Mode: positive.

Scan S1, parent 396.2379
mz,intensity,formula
81.070,17,C6H9+
83.050,100,C5H7O+
93.070,20,C7H9+
95.050,49,C6H7O+
95.086,38,C7H11+
107.086,24,C8H11+
115.075,13,C6H11O2+
119.086,13,C9H11+
121.101,39,C9H13+
123.081,21,C8H11O+
133.101,13,C10H13+
137.096,14,C9H13O+
139.112,38,C9H15O+
163.112,15,C11H15O+
165.091,86,C10H13O2+
179.143,31,C12H19O+
343.190,13,
347.148,15,
361.163,14,
361.201,25,C21H29O5+ (H2O + NH3 lost)
378.228,22,C21H32NO5+ (H2O lost)
379.171,16,
Interpretation: Ion formula C21H34NO6+; adduct and structure open. RT = 8.8 min

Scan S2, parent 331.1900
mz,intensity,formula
81.070,23,C6H9+
95.086,22,C7H11+
105.070,24,C8H9+
107.086,33,C8H11+
119.086,26,C9H11+
133.102,27,C10H13+ (C10H14O4 lost)
157.101,26,C12H13+ (C8H14O4 lost)
158.118,30,
159.080,21,C11H11O+ (C9H16O3 lost)
159.121,43,
160.123,37,
173.096,23,C12H13O+ (C8H14O3 lost)
185.096,22,C13H13O+ (C7H14O3 lost)
187.112,21,C13H15O+ (C7H12O3 lost)
225.128,21,C16H17O+ (C4H10O3 lost)
229.123,21,C15H17O2+ (C5H10O2 lost)
271.134,24,C17H19O3+ (C3H8O lost)
271.168,26,
285.185,31,C19H25O2+ (CH2O2 lost)
295.169,23,
313.180,45,C20H25O3+ (H2O lost)
331.191,100,C20H27O4+ precursor
Interpretation: Ion formula C20H27O4+; adduct and structure open. RT = 8.9 min

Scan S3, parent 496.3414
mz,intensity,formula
79.055,3,C6H7+
81.070,2,C6H9+
91.055,2,C7H7+
93.070,3,C7H9+
105.070,5,C8H9+
107.086,3,C8H11+
109.101,2,C8H13+
119.086,4,C9H11+
121.065,3,C8H9O+
121.101,2,C9H13+
133.101,3,C10H13+
145.101,3,C11H13+
147.117,3,C11H15+
159.117,3,C12H15+
166.123,5,C10H16NO+
173.096,2,C12H13O+
182.154,24,C11H20NO+
216.175,10,C15H22N+
434.341,3,
452.352,2,
478.332,16,C31H44NO3+ (H2O lost)
496.342,100,C31H46NO4+ precursor
Interpretation: Ion formula C31H46NO4+; adduct and structure open. RT = 8.9 min

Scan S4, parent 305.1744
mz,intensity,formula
83.086,7,C6H11+
95.086,8,C7H11+
107.086,9,C8H11+ (C10H14O4 lost)
109.065,8,C7H9O+ (C11H16O3 lost)
119.086,7,C9H11+ (C9H14O4 lost)
121.065,6,C8H9O+ (C10H16O3 lost)
121.101,9,C9H13+ (C9H12O4 lost)
145.101,7,C11H13+ (C7H12O4 lost)
151.075,12,C9H11O2+ (C9H14O2 lost)
157.101,7,C12H13+ (C6H12O4 lost)
159.117,8,C12H15+ (C6H10O4 lost)
171.117,6,C13H15+ (C5H10O4 lost)
185.132,6,C14H17+ (C4H8O4 lost)
187.113,6,C13H15O+ (C5H10O3 lost)
189.091,7,C12H13O2+ (C6H12O2 lost)
201.128,6,C14H17O+ (C4H8O3 lost)
203.107,7,C13H15O2+ (C5H10O2 lost)
245.153,9,
259.169,9,C17H23O2+ (CH2O2 lost)
263.164,11,
287.164,21,C18H23O3+ (H2O lost)
305.174,100,C18H25O4+ precursor
Interpretation: Ion formula C18H25O4+; adduct and structure open. RT = 9.1 min

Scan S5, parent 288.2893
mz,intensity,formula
81.071,2,C6H9+
83.050,2,C5H7O+
88.076,12,
93.071,2,C7H9+ (C10H29NO2 lost)
95.086,2,C7H11+ (C10H27NO2 lost)
101.060,3,C5H9O2+ (C12H29N lost)
106.087,24,
107.086,2,C8H11+ (C9H27NO2 lost)
111.045,3,
119.071,2,
121.102,2,C9H13+ (C8H25NO2 lost)
124.112,3,
138.129,2,
149.060,3,
150.063,3,
153.091,5,
228.144,2,
242.160,2,
246.158,2,
256.031,2,
270.158,3,
288.292,100,C17H38NO2+ precursor
Interpretation: Ion formula C17H38NO2+; adduct and structure open. RT = 9.2 min

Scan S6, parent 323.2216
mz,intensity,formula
79.055,20,C6H7+
81.070,24,C6H9+
91.055,42,C7H7+
93.070,27,C7H9+
95.086,18,C7H11+
99.081,11,C6H11O+
105.070,36,C8H9+
107.086,21,C8H11+
119.086,41,C9H11+
121.101,49,C9H13+
131.086,33,C10H11+ (C9H20O4 lost)
133.101,100,C10H13+ (C9H18O4 lost)
135.117,31,C10H15+ (C9H16O4 lost)
145.101,31,C11H13+ (C8H18O4 lost)
147.117,68,C11H15+ (C8H16O4 lost)
157.101,20,C12H13+ (C7H18O4 lost)
171.117,31,C13H15+ (C6H16O4 lost)
185.132,12,
203.179,21,C15H23+ (C4H8O4 lost)
213.164,77,C16H21+ (C3H10O4 lost)
231.174,80,C16H23O+ (C3H8O3 lost)
323.221,38,C19H31O4+ precursor
Interpretation: Ion formula C19H31O4+; adduct and structure open. RT = 9.3 min

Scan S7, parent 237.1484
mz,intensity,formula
83.086,6,C6H11+ (C8H10O3 lost)
85.029,9,C4H5O2+ (C10H16O lost)
93.070,7,C7H9+ (C7H12O3 lost)
95.086,15,C7H11+ (C7H10O3 lost)
105.070,6,C8H9+ (C6H12O3 lost)
107.086,18,C8H11+ (C6H10O3 lost)
109.065,7,C7H9O+ (C7H12O2 lost)
113.024,100,C5H5O3+ (C9H16 lost)
119.086,7,C9H11+ (C5H10O3 lost)
121.101,10,C9H13+ (C5H8O3 lost)
123.081,9,C8H11O+ (C6H10O2 lost)
125.133,11,C9H17+ (C5H4O3 lost)
135.117,7,C10H15+ (C4H6O3 lost)
137.060,11,C8H9O2+ (C6H12O lost)
141.055,83,C7H9O3+ (C7H12 lost)
155.070,9,C8H11O3+ (C6H10 lost)
159.117,16,C12H15+ (C2H6O3 lost)
161.132,15,C12H17+ (C2H4O3 lost)
177.127,10,C12H17O+ (C2H4O2 lost)
205.122,15,C13H17O2+ (CH4O lost)
219.138,7,C14H19O2+ (H2O lost)
237.148,31,C14H21O3+ precursor
Interpretation: Ion formula C14H21O3+; adduct and structure open. RT = 9.3 min

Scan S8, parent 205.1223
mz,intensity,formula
91.055,2,C7H7+ (C6H10O2 lost)
95.049,2,C6H7O+ (C7H10O lost)
105.070,3,C8H9+ (C5H8O2 lost)
107.086,6,C8H11+ (C5H6O2 lost)
117.070,4,C9H9+ (C4H8O2 lost)
119.086,6,C9H11+ (C4H6O2 lost)
121.065,2,C8H9O+ (C5H8O lost)
121.101,2,C9H13+ (C4H4O2 lost)
131.086,7,C10H11+ (C3H6O2 lost)
135.080,2,C9H11O+ (C4H6O lost)
135.117,3,C10H15+ (C3H2O2 lost)
144.093,2,
145.065,2,C10H9O+ (C3H8O lost)
145.101,9,C11H13+ (C2H4O2 lost)
147.080,2,C10H11O+ (C3H6O lost)
159.080,2,C11H11O+ (C2H6O lost)
159.117,23,C12H15+ (CH2O2 lost)
163.075,2,C10H11O2+ (C3H6 lost)
163.112,10,C11H15O+ (C2H2O lost)
177.127,7,C12H17O+ (CO lost)
187.112,14,C13H15O+ (H2O lost)
205.122,100,C13H17O2+ precursor
Interpretation: Ion formula C13H17O2+; adduct and structure open. RT = 9.4 min

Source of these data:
Source given for the study: environmental samples
Instrument: Q Exactive
Sample: material: seawater dissolved organic matter; setting: California Current Ecosystem, open ocean; extract: solid-phase extraction, PPL cartridge
Title: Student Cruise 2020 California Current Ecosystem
